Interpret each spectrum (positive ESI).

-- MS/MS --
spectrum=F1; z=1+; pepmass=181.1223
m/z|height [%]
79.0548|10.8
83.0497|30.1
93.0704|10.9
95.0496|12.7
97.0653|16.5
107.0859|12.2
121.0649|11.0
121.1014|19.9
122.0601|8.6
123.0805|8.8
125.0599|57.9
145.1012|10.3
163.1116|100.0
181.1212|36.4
Likely formula C11H16O2 ([M+H]+, ion C11H17O2+). (p = 0.92). Retention time: 517 s.
Assigned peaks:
  79.0548 = C6H7+
  83.0497 = C5H7O+ (loss of C6H10O)
  93.0704 = C7H9+ (loss of C4H8O2)
  95.0496 = C6H7O+ (loss of C5H10O)
  97.0653 = C6H9O+ (loss of C5H8O)
  107.0859 = C8H11+ (loss of C3H6O2)
  121.0649 = C8H9O+ (loss of C3H8O)
  121.1014 = C9H13+ (loss of C2H4O2)
  123.0805 = C8H11O+ (loss of C3H6O)
  125.0599 = C7H9O2+ (loss of C4H8)
  145.1012 = C11H13+ (loss of 2 H2O)
  163.1116 = C11H15O+ (loss of H2O)
  181.1212 = C11H17O2+ precursor
Chance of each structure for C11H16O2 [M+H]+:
  3-methyl-1-(7-oxabicyclo[2.2.1]heptan-2-yl)but-2-en-1-one, CC(C)=CC(=O)C1CC2CCC1O2, p=0.10
  2,2-dimethyl-5,6,7,8-tetrahydro-3H-chromen-4-one, CC1(C)CC(=O)C2=C(CCCC2)O1, p=0.06
  CC(C)=CC(=O)CC1CCCC1=O (in silico), p=0.03
  something else, p=0.81

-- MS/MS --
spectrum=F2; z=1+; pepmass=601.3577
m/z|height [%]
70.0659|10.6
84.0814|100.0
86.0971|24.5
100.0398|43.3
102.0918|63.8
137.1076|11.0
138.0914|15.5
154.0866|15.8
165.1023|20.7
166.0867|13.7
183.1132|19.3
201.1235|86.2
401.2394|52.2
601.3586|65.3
deferrioxamine E, C27H48N6O9, [M+H]+, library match (level 2). SMILES O=C1CCC(=O)N(O)CCCCCNC(=O)CCC(=O)N(O)CCCCCNC(=O)CCC(=O)N(O)CCCCCN1 Stereochemistry is not determined. Retention time: 511 s.
Assigned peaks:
  70.0659 = C4H8N+
  84.0814 = C5H10N+
  86.0971 = C5H12N+
  100.0398 = C4H6NO2+
  102.0918 = C5H12NO+
  137.1076 = C8H13N2+
  138.0914 = C8H12NO+
  154.0866 = C8H12NO2+
  165.1023 = C9H13N2O+
  166.0867 = C9H12NO2+
  183.1132 = C9H15N2O2+
  201.1235 = C9H17N2O3+
  401.2394 = C18H33N4O6+
  601.3586 = C27H49N6O9+ precursor

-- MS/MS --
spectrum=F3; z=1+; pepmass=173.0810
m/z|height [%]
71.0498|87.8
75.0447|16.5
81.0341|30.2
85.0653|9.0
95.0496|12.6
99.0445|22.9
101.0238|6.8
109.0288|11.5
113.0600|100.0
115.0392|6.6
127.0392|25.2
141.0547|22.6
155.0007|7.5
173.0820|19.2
Composition C8H13O4+; not identified further. (p = 1.00). Retention time: 508 s.
Assigned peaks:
  71.0498 = C4H7O+
  75.0447 = C3H7O2+ (loss of C5H6O2)
  81.0341 = C5H5O+ (loss of C3H8O3)
  85.0653 = C5H9O+ (loss of C3H4O3)
  95.0496 = C6H7O+ (loss of C2H6O3)
  99.0445 = C5H7O2+ (loss of C3H6O2)
  101.0238 = C4H5O3+ (loss of C4H8O)
  109.0288 = C6H5O2+ (loss of C2H8O2)
  113.0600 = C6H9O2+ (loss of C2H4O2)
  115.0392 = C5H7O3+ (loss of C3H6O)
  127.0392 = C6H7O3+ (loss of C2H6O)
  141.0547 = C7H9O3+ (loss of CH4O)
  173.0820 = C8H13O4+ precursor

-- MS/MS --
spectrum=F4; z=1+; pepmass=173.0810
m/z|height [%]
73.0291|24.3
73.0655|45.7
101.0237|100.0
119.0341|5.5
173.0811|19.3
Composition C8H13O4+; not identified further. (p = 1.00). Retention time: 480 s.
Assigned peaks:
  73.0291 = C3H5O2+
  73.0655 = C4H9O+
  101.0237 = C4H5O3+ (loss of C4H8O)
  119.0341 = C4H7O4+ (loss of C4H6)
  173.0811 = C8H13O4+ precursor
Chance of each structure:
  1,6-dioxecane-2,5-dione, O=C1CCC(=O)OCCCCO1 as [M+H]+, p=0.08
  4-(4-hydroxybutoxy)-4-oxobutanoic acid, O=C(O)CCC(=O)OCCCCO as [M+H-H2O]+, p=0.05
  something else, p=0.87

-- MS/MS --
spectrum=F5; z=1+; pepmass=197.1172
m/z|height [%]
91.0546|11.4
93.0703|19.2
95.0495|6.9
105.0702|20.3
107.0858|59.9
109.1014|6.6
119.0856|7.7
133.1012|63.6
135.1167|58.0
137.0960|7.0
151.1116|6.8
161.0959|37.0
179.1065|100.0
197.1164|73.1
Putatively Loliolide (C11H16O3, [M+H]+): OC1CC(C)(C)C2=CC(=O)OC2(C)C1. Retention time: 543 s.
Assigned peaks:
  91.0546 = C7H7+
  93.0703 = C7H9+
  95.0495 = C6H7O+
  105.0702 = C8H9+ (loss of C3H8O3)
  107.0858 = C8H11+ (loss of C3H6O3)
  109.1014 = C8H13+ (loss of C3H4O3)
  119.0856 = C9H11+ (loss of C2H6O3)
  133.1012 = C10H13+ (loss of CH2O2 + H2O)
  135.1167 = C10H15+ (loss of CH2O3)
  137.0960 = C9H13O+ (loss of C2H4O2)
  151.1116 = C10H15O+ (loss of CH2O2)
  161.0959 = C11H13O+ (loss of 2 H2O)
  179.1065 = C11H15O2+ (loss of H2O)
  197.1164 = C11H17O3+ precursor

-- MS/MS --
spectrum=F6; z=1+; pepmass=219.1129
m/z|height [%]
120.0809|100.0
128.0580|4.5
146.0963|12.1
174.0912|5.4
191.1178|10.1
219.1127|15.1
Composition C12H15N2O2+; not identified further. (p = 1.00). Retention time: 505 s.
Assigned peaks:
  120.0809 = C8H10N+ (loss of C4H5NO2)
  146.0963 = C10H12N+ (loss of C2H3NO2)
  174.0912 = C11H12NO+ (loss of CH3NO)
  191.1178 = C11H15N2O+ (loss of CO)
  219.1127 = C12H15N2O2+ precursor
Chance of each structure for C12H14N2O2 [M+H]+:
  Cyclo(L-Phe-Ala), CC1NC(=O)C(Cc2ccccc2)NC1=O, p=0.46
  something else, p=0.54

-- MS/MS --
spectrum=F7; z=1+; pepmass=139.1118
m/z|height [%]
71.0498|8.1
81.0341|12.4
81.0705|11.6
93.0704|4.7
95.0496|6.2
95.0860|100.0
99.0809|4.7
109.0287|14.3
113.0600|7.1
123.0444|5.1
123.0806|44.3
Composition C9H15O+; not identified further. (p = 0.99). Retention time: 544 s.
Assigned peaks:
  71.0498 = C4H7O+ (loss of C5H8)
  81.0341 = C5H5O+ (loss of C4H10)
  81.0705 = C6H9+ (loss of C3H6O)
  93.0704 = C7H9+ (loss of C2H6O)
  95.0496 = C6H7O+ (loss of C3H8)
  95.0860 = C7H11+ (loss of C2H4O)
  99.0809 = C6H11O+ (loss of C3H4)
  123.0806 = C8H11O+ (loss of CH4)

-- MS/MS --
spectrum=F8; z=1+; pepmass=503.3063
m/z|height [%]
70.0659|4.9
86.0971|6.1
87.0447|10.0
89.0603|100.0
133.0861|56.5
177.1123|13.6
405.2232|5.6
C22H46O12, [M+H]+: undecaethylene glycol or an isomer (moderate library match). OCCOCCOCCOCCOCCOCCOCCOCCOCCOCCOCCO. Retention time: 501 s.
Assigned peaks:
  87.0447 = C4H7O2+
  89.0603 = C4H9O2+
  133.0861 = C6H13O3+
  177.1123 = C8H17O4+

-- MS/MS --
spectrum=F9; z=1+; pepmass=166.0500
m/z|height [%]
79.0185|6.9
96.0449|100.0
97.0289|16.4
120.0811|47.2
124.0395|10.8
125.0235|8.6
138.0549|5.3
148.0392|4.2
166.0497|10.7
Composition C8H8NO3+; not identified further. (p = 0.99). Retention time: 456 s.
Assigned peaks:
  79.0185 = C5H3O+ (loss of C3H5NO2)
  96.0449 = C5H6NO+ (loss of C3H2O2)
  97.0289 = C5H5O2+ (loss of C3H3NO)
  124.0395 = C6H6NO2+ (loss of C2H2O)
  125.0235 = C6H5O3+ (loss of C2H3N)
  138.0549 = C7H8NO2+ (loss of CO)
  148.0392 = C8H6NO2+ (loss of H2O)
  166.0497 = C8H8NO3+ precursor

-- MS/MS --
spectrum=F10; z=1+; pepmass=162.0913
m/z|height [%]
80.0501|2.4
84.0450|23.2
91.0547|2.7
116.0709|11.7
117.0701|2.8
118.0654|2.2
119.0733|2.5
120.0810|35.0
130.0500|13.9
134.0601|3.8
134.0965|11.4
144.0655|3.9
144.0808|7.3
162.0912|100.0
Composition C10H12NO+; not identified further. (p = 0.99). Retention time: 533 s.
Assigned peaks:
  80.0501 = C5H6N+ (loss of C5H6O)
  84.0450 = C4H6NO+ (loss of C6H6)
  91.0547 = C7H7+ (loss of C3H5NO)
  117.0701 = C9H9+ (loss of CH3NO)
  118.0654 = C8H8N+ (loss of C2H4O)
  120.0810 = C8H10N+ (loss of C2H2O)
  134.0601 = C8H8NO+ (loss of C2H4)
  134.0965 = C9H12N+ (loss of CO)
  144.0808 = C10H10N+ (loss of H2O)
  162.0912 = C10H12NO+ precursor

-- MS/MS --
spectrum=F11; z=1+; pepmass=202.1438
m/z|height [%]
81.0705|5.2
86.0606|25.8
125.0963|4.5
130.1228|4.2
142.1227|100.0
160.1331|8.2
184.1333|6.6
Likely formula C10H19NO3 ([M+H]+, ion C10H20NO3+). (p = 0.85). Retention time: 536 s.
Assigned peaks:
  81.0705 = C6H9+
  86.0606 = C4H8NO+
  125.0963 = C8H13O+ (loss of C2H7NO2)
  130.1228 = C7H16NO+ (loss of C3H4O2)
  142.1227 = C8H16NO+ (loss of C2H4O2)
  160.1331 = C8H18NO2+ (loss of C2H2O)
  184.1333 = C10H18NO2+ (loss of H2O)

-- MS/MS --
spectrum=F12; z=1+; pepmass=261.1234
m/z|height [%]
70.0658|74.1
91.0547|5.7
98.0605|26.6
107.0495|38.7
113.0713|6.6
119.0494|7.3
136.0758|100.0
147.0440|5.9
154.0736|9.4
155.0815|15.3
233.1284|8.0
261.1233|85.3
[M+H]+, C14H16N2O3, O=C1C(Cc2ccc(O)cc2)N=C(O)C2CCCN12, cyclo(tyrosyl-prolyl) [level 2] Regioisomers cannot be ruled out by MS2. Retention time: 488 s.
Assigned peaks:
  70.0658 = C4H8N+ pyrrolinium (proline/pyrrolidine immonium)
  98.0605 = C5H8NO+
  107.0495 = C7H7O+ hydroxybenzyl
  113.0713 = C5H9N2O+
  119.0494 = C8H7O+
  136.0758 = C8H10NO+ tyrosine immonium
  147.0440 = C9H7O2+
  155.0815 = C7H11N2O2+ (piece *C1N=C(O)C2CCCN2C1=O)
  233.1284 = C13H17N2O2+ (loss of CO)
  261.1233 = C14H17N2O3+ precursor

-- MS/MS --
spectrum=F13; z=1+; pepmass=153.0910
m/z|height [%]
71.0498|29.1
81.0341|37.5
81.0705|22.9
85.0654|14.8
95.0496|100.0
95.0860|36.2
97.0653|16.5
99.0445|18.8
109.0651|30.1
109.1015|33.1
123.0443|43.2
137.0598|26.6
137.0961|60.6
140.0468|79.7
Composition C9H13O2+; not identified further. (p = 0.98). Retention time: 515 s.
Assigned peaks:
  71.0498 = C4H7O+ (loss of C5H6O)
  81.0341 = C5H5O+ (loss of C4H8O)
  81.0705 = C6H9+ (loss of C3H4O2)
  85.0654 = C5H9O+ (loss of C4H4O)
  95.0496 = C6H7O+ (loss of C3H6O)
  95.0860 = C7H11+ (loss of C2H2O2)
  97.0653 = C6H9O+ (loss of C3H4O)
  99.0445 = C5H7O2+ (loss of C4H6)
  109.0651 = C7H9O+ (loss of C2H4O)
  109.1015 = C8H13+ (loss of CO2)
  123.0443 = C7H7O2+ (loss of C2H6)
  137.0598 = C8H9O2+ (loss of CH4)

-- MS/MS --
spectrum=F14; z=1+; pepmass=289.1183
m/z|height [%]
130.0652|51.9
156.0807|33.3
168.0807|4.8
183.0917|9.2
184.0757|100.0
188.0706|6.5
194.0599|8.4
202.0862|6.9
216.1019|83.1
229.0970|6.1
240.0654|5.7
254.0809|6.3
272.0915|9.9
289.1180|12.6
C15H17N2O4+ fits the precursor and fragments; [M+H]+ of C15H16N2O4. Structure not assigned. Retention time: 508 s.
Assigned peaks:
  130.0652 = C9H8N+
  156.0807 = C11H10N+
  168.0807 = C12H10N+
  183.0917 = C12H11N2+
  184.0757 = C12H10NO+
  188.0706 = C11H10NO2+
  194.0599 = C13H8NO+ (loss of C2H9NO3)
  202.0862 = C12H12NO2+ (loss of C3H5NO2)
  216.1019 = C13H14NO2+ (loss of C2H3NO2)
  229.0970 = C13H13N2O2+ (loss of C2H4O2)
  240.0654 = C14H10NO3+ (loss of CH7NO)
  254.0809 = C15H12NO3+ (loss of H2O + NH3)
  272.0915 = C15H14NO4+ (loss of NH3)
  289.1180 = C15H17N2O4+ precursor

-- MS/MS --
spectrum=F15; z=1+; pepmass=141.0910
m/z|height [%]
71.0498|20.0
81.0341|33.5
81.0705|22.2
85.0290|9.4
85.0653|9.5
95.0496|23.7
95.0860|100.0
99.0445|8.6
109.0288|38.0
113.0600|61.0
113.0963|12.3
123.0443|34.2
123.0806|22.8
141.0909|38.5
Composition C8H13O2+; not identified further. (p = 0.99). Retention time: 514 s.
Assigned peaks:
  71.0498 = C4H7O+ (loss of C4H6O)
  81.0341 = C5H5O+ (loss of C3H8O)
  81.0705 = C6H9+ (loss of C2H4O2)
  85.0290 = C4H5O2+ (loss of C4H8)
  85.0653 = C5H9O+ (loss of C3H4O)
  95.0496 = C6H7O+ (loss of C2H6O)
  95.0860 = C7H11+ (loss of CH2O2)
  99.0445 = C5H7O2+ (loss of C3H6)
  113.0600 = C6H9O2+ (loss of C2H4)
  113.0963 = C7H13O+ (loss of CO)
  123.0806 = C8H11O+ (loss of H2O)
  141.0909 = C8H13O2+ precursor

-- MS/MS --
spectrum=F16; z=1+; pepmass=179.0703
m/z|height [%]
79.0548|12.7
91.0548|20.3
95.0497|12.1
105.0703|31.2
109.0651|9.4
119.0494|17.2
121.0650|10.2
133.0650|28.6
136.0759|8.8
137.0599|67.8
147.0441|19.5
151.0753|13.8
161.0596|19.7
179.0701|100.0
Composition C10H11O3+; not identified further. (p = 1.00). Retention time: 474 s.
Assigned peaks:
  79.0548 = C6H7+
  91.0548 = C7H7+ (loss of C3H4O3)
  95.0497 = C6H7O+ (loss of C4H4O2)
  105.0703 = C8H9+ (loss of C2H2O3)
  109.0651 = C7H9O+ (loss of C3H2O2)
  119.0494 = C8H7O+ (loss of C2H4O2)
  121.0650 = C8H9O+ (loss of C2H2O2)
  133.0650 = C9H9O+ (loss of CH2O2)
  137.0599 = C8H9O2+ (loss of C2H2O)
  147.0441 = C9H7O2+ (loss of CH4O)
  151.0753 = C9H11O2+ (loss of CO)
  161.0596 = C10H9O2+ (loss of H2O)
  179.0701 = C10H11O3+ precursor

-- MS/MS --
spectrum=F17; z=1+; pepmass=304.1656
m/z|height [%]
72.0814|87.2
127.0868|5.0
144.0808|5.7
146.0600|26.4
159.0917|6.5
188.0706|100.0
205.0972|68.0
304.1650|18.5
Neutral formula C16H21N3O3 ([M+H]+); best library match Val-trp, SMILES C(=O)(O)C(Cc1c[nH]c2ccccc12)NC(=O)C(N)C(C)C. Retention time: 475 s.
Assigned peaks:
  72.0814 = C4H10N+ valine immonium
  127.0868 = C6H11N2O+
  144.0808 = C10H10N+
  146.0600 = C9H8NO+
  159.0917 = C10H11N2+ tryptophan immonium
  188.0706 = C11H10NO2+ (piece *C(Cc1c[nH]c2ccccc12)C(=O)O)
  205.0972 = C11H13N2O2+ (piece *NC(Cc1c[nH]c2ccccc12)C(=O)O)
  304.1650 = C16H22N3O3+ precursor

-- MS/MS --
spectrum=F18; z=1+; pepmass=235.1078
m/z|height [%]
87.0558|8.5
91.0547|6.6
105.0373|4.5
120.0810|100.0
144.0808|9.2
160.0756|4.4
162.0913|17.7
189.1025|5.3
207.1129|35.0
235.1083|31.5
Composition C12H15N2O3+; not identified further. (p = 1.00). Retention time: 472 s.
Assigned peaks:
  87.0558 = C3H7N2O+
  91.0547 = C7H7+
  120.0810 = C8H10N+
  144.0808 = C10H10N+ (loss of C2H5NO3)
  160.0756 = C10H10NO+ (loss of C2H5NO2)
  162.0913 = C10H12NO+ (loss of C2H3NO2)
  189.1025 = C11H13N2O+ (loss of CH2O2)
  207.1129 = C11H15N2O2+ (loss of CO)
  235.1083 = C12H15N2O3+ precursor

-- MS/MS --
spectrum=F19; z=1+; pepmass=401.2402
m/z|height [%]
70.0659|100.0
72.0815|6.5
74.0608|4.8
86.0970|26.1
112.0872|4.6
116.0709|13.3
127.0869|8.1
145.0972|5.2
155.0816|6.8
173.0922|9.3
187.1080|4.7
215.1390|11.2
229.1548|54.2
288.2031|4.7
Likely formula C18H32N4O6 ([M+H]+, ion C18H33N4O6+). (p = 0.93). Retention time: 457 s.
Assigned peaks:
  70.0659 = C4H8N+
  72.0815 = C4H10N+
  74.0608 = C3H8NO+
  86.0970 = C5H12N+
  112.0872 = C5H10N3+
  116.0709 = C5H10NO2+
  127.0869 = C6H11N2O+
  145.0972 = C6H13N2O2+
  155.0816 = C7H11N2O2+
  173.0922 = C7H13N2O3+
  187.1080 = C8H15N2O3+
  215.1390 = C10H19N2O3+
  229.1548 = C11H21N2O3+

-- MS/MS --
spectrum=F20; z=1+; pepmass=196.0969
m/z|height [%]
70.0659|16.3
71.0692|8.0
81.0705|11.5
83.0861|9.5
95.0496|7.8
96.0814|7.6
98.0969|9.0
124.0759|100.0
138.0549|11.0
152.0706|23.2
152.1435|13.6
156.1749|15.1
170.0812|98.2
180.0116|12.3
Composition C10H14NO3+; not identified further. (p = 0.98). Retention time: 484 s.
Assigned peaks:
  70.0659 = C4H8N+
  81.0705 = C6H9+
  83.0861 = C6H11+
  95.0496 = C6H7O+
  96.0814 = C6H10N+
  98.0969 = C6H12N+ (loss of C4H2O3)
  124.0759 = C7H10NO+ (loss of C3H4O2)
  138.0549 = C7H8NO2+ (loss of C3H6O)
  152.0706 = C8H10NO2+ (loss of C2H4O)
  170.0812 = C8H12NO3+ (loss of C2H2)

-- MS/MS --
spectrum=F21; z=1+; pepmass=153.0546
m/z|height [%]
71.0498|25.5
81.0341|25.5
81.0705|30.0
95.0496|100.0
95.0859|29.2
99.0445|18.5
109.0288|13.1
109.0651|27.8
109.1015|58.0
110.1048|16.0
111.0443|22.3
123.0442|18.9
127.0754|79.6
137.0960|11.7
Composition C8H9O3+; not identified further. (p = 1.00). Retention time: 531 s.
Assigned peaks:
  71.0498 = C4H7O+ (loss of C4H2O2)
  81.0341 = C5H5O+ (loss of C3H4O2)
  81.0705 = C6H9+ (loss of C2O3)
  95.0496 = C6H7O+ (loss of C2H2O2)
  99.0445 = C5H7O2+ (loss of C3H2O)
  109.0288 = C6H5O2+ (loss of C2H4O)
  109.0651 = C7H9O+ (loss of CO2)
  111.0443 = C6H7O2+ (loss of C2H2O)
  123.0442 = C7H7O2+ (loss of CH2O)

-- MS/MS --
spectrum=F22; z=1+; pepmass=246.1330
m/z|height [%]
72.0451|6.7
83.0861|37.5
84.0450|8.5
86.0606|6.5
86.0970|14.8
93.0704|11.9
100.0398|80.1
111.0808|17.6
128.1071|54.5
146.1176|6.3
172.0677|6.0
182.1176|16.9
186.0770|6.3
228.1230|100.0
Likely formula C11H19NO5 ([M+H]+, ion C11H20NO5+). (p = 0.98). Retention time: 505 s.
Assigned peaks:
  72.0451 = C3H6NO+
  83.0861 = C6H11+
  84.0450 = C4H6NO+
  86.0606 = C4H8NO+
  86.0970 = C5H12N+
  93.0704 = C7H9+
  100.0398 = C4H6NO2+
  111.0808 = C7H11O+
  128.1071 = C7H14NO+
  146.1176 = C7H16NO2+
  182.1176 = C10H16NO2+ (loss of CH2O2 + H2O)
  186.0770 = C8H12NO4+ (loss of C3H8O)
  228.1230 = C11H18NO4+ (loss of H2O)
Chance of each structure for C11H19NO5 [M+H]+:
  O=C(O)CCCCCCNC(=O)CCC(=O)O (in silico), p=0.14
  6-(3-carboxypropanoylamino)-2-methylhexanoic acid, CC(CCCCNC(=O)CCC(=O)O)C(=O)O, p=0.05
  something else, p=0.81

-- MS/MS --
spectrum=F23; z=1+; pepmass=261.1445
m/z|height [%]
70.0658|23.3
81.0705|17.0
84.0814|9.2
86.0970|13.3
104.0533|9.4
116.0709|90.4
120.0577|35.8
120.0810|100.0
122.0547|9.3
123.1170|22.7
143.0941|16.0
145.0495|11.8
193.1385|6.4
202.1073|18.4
Composition C11H21N2O5+; not identified further. (p = 0.98). Retention time: 461 s.
Assigned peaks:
  70.0658 = C4H8N+
  81.0705 = C6H9+
  84.0814 = C5H10N+
  86.0970 = C5H12N+
  116.0709 = C5H10NO2+
  120.0577 = C8H8O+•
  120.0810 = C8H10N+
  123.1170 = C9H15+
  145.0495 = C6H9O4+
  202.1073 = C9H16NO4+ (loss of C2H5NO)

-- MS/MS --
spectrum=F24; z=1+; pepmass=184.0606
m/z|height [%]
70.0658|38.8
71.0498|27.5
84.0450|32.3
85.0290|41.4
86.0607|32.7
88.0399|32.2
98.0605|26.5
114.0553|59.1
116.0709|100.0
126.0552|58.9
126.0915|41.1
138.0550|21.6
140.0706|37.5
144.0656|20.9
Ion formula probably C8H10NO4+. (p = 0.79). Retention time: 467 s.
Assigned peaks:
  70.0658 = C4H8N+
  71.0498 = C4H7O+
  84.0450 = C4H6NO+
  85.0290 = C4H5O2+ (loss of C4H5NO2)
  86.0607 = C4H8NO+ (loss of C4H2O3)
  88.0399 = C3H6NO2+ (loss of C5H4O2)
  98.0605 = C5H8NO+ (loss of C3H2O3)
  114.0553 = C5H8NO2+ (loss of C3H2O2)
  126.0552 = C6H8NO2+ (loss of C2H2O2)
  138.0550 = C7H8NO2+ (loss of CH2O2)
  140.0706 = C7H10NO2+ (loss of CO2)

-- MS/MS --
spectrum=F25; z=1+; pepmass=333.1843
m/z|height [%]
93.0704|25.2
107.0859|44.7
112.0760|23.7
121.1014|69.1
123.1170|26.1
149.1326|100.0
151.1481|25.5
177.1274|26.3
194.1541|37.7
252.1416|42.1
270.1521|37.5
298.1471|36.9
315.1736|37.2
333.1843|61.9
Likely formula C15H28N2O4S ([M+H]+, ion C15H29N2O4S+). (p = 0.96). Retention time: 507 s.
Assigned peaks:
  93.0704 = C7H9+
  107.0859 = C8H11+
  112.0760 = C6H10NO+
  121.1014 = C9H13+
  123.1170 = C9H15+
  149.1326 = C11H17+
  151.1481 = C11H19+
  177.1274 = C12H17O+
  194.1541 = C12H20NO+
  252.1416 = C14H22NOS+ (loss of CH7NO3)
  270.1521 = C14H24NO2S+ (loss of CH5NO2)
  298.1471 = C15H24NO3S+ (loss of H2O + NH3)
  315.1736 = C15H27N2O3S+ (loss of H2O)
  333.1843 = C15H29N2O4S+ precursor

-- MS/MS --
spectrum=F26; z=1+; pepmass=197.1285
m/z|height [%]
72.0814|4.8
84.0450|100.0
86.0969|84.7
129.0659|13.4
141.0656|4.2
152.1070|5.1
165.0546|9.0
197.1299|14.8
Composition C10H17N2O2+; not identified further. (p = 0.93). Retention time: 517 s.
Assigned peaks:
  72.0814 = C4H10N+
  84.0450 = C4H6NO+
  86.0969 = C5H12N+
  129.0659 = C5H9N2O2+ (loss of C5H8)
  141.0656 = C6H9N2O2+ (loss of C4H8)
  152.1070 = C9H14NO+ (loss of CH3NO)
  197.1299 = C10H17N2O2+ precursor
Chance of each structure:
  N-(2-hydroxy-3-methylbutyl)-5-oxopyrrolidine-2-carboxamide, CC(C)C(O)CNC(=O)C1CCC(=O)N1 as [M+H-H2O]+, p=0.06
  Fasoracetam, O=C1CCC(C(=O)N2CCCCC2)N1 as [M+H]+, p=0.06
  N-(3-hydroxypentyl)-5-oxopyrrolidine-2-carboxamide, CCC(O)CCNC(=O)C1CCC(=O)N1 as [M+H-H2O]+, p=0.03
  something else, p=0.85

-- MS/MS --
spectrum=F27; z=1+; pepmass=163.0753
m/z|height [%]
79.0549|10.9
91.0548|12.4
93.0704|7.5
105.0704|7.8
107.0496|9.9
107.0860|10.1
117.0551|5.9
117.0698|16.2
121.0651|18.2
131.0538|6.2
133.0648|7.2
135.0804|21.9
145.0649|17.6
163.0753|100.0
Composition C10H11O2+; not identified further. (p = 1.00). Retention time: 471 s.
Assigned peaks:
  79.0549 = C6H7+ (loss of C4H4O2)
  91.0548 = C7H7+ (loss of C3H4O2)
  93.0704 = C7H9+ (loss of C3H2O2)
  105.0704 = C8H9+ (loss of C2H2O2)
  107.0496 = C7H7O+ (loss of C3H4O)
  107.0860 = C8H11+ (loss of C2O2)
  117.0698 = C9H9+ (loss of CH2O2)
  121.0651 = C8H9O+ (loss of C2H2O)
  133.0648 = C9H9O+ (loss of CH2O)
  135.0804 = C9H11O+ (loss of CO)
  145.0649 = C10H9O+ (loss of H2O)
  163.0753 = C10H11O2+ precursor

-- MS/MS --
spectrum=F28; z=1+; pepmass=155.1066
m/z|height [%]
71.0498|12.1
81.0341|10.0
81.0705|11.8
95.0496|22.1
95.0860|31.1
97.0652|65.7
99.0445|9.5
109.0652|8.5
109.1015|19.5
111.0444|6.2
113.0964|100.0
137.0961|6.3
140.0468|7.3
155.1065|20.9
Composition C9H15O2+; not identified further. (p = 1.00). Retention time: 539 s.
Assigned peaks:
  71.0498 = C4H7O+ (loss of C5H8O)
  81.0341 = C5H5O+ (loss of C4H10O)
  81.0705 = C6H9+ (loss of C3H6O2)
  95.0496 = C6H7O+ (loss of C3H8O)
  95.0860 = C7H11+ (loss of C2H4O2)
  97.0652 = C6H9O+ (loss of C3H6O)
  99.0445 = C5H7O2+ (loss of C4H8)
  109.0652 = C7H9O+ (loss of C2H6O)
  109.1015 = C8H13+ (loss of CH2O2)
  111.0444 = C6H7O2+ (loss of C3H8)
  113.0964 = C7H13O+ (loss of C2H2O)
  137.0961 = C9H13O+ (loss of H2O)
  155.1065 = C9H15O2+ precursor

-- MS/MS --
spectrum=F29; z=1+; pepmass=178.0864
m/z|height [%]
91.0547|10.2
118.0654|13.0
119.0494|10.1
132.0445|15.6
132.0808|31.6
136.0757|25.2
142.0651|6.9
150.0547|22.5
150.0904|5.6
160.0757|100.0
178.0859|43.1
Composition C10H12NO2+; not identified further. (p = 1.00). Retention time: 518 s.
Assigned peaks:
  91.0547 = C7H7+ (loss of C3H5NO2)
  118.0654 = C8H8N+ (loss of C2H4O2)
  119.0494 = C8H7O+ (loss of C2H5NO)
  132.0445 = C8H6NO+ (loss of C2H6O)
  132.0808 = C9H10N+ (loss of CH2O2)
  136.0757 = C8H10NO+ (loss of C2H2O)
  142.0651 = C10H8N+ (loss of 2 H2O)
  150.0547 = C8H8NO2+ (loss of C2H4)
  160.0757 = C10H10NO+ (loss of H2O)
  178.0859 = C10H12NO2+ precursor

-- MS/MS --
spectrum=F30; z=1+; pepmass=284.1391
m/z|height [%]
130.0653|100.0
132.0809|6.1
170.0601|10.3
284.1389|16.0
[M+H]+, C16H17N3O2, c12ccccc1[nH]cc2CC1NC(=O)C2CCCN2C1=O, cyclo(L-Trp-L-Pro) [level 2]. Retention time: 543 s.
Assigned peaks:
  130.0653 = C9H8N+ indolylmethyl (quinolinium)
  132.0809 = C9H10N+ (piece *Cc1c[nH]c2ccccc12)
  170.0601 = C11H8NO+
  284.1389 = C16H18N3O2+ precursor

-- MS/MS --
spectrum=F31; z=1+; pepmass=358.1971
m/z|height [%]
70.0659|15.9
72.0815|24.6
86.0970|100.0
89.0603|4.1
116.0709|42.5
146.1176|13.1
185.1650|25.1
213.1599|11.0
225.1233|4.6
Likely formula C16H27N3O6 ([M+H]+, ion C16H28N3O6+). (p = 0.90). Retention time: 510 s.
Assigned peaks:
  70.0659 = C4H8N+
  72.0815 = C4H10N+
  86.0970 = C5H12N+
  89.0603 = C4H9O2+
  116.0709 = C5H10NO2+
  146.1176 = C7H16NO2+
  185.1650 = C10H21N2O+
  213.1599 = C11H21N2O2+
  225.1233 = C11H17N2O3+
Chance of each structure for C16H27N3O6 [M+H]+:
  CCC(C)C(NC(=O)C(CO)NC(C)=O)C(=O)N1CCCC1C(=O)O (in silico), p=0.12
  something else, p=0.88

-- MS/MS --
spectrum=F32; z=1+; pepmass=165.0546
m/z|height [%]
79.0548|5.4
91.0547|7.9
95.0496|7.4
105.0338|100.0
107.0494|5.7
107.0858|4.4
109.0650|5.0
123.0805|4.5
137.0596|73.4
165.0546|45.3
Composition C9H9O3+; not identified further. (p = 1.00). Retention time: 546 s.
Assigned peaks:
  79.0548 = C6H7+ (loss of C3H2O3)
  91.0547 = C7H7+ (loss of C2H2O3)
  95.0496 = C6H7O+ (loss of C3H2O2)
  105.0338 = C7H5O+ (loss of C2H4O2)
  107.0494 = C7H7O+ (loss of C2H2O2)
  109.0650 = C7H9O+ (loss of C2O2)
  137.0596 = C8H9O2+ (loss of CO)
  165.0546 = C9H9O3+ precursor

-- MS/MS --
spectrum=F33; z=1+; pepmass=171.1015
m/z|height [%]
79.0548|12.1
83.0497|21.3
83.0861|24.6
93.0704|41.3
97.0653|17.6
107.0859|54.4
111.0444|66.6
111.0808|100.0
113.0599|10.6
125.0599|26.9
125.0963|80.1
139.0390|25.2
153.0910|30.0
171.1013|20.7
Composition C9H15O3+; not identified further. (p = 1.00). Retention time: 528 s.
Assigned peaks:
  79.0548 = C6H7+ (loss of C3H8O3)
  83.0497 = C5H7O+ (loss of C4H8O2)
  83.0861 = C6H11+ (loss of C3H4O3)
  93.0704 = C7H9+ (loss of C2H6O3)
  97.0653 = C6H9O+ (loss of C3H6O2)
  107.0859 = C8H11+ (loss of CH2O2 + H2O)
  111.0444 = C6H7O2+ (loss of C3H8O)
  111.0808 = C7H11O+ (loss of C2H4O2)
  113.0599 = C6H9O2+ (loss of C3H6O)
  125.0599 = C7H9O2+ (loss of C2H6O)
  125.0963 = C8H13O+ (loss of CH2O2)
  153.0910 = C9H13O2+ (loss of H2O)
  171.1013 = C9H15O3+ precursor

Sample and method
Organism listed for the study: Streptomyces
MS platform: Q Exactive
Extract: methanol
Dataset: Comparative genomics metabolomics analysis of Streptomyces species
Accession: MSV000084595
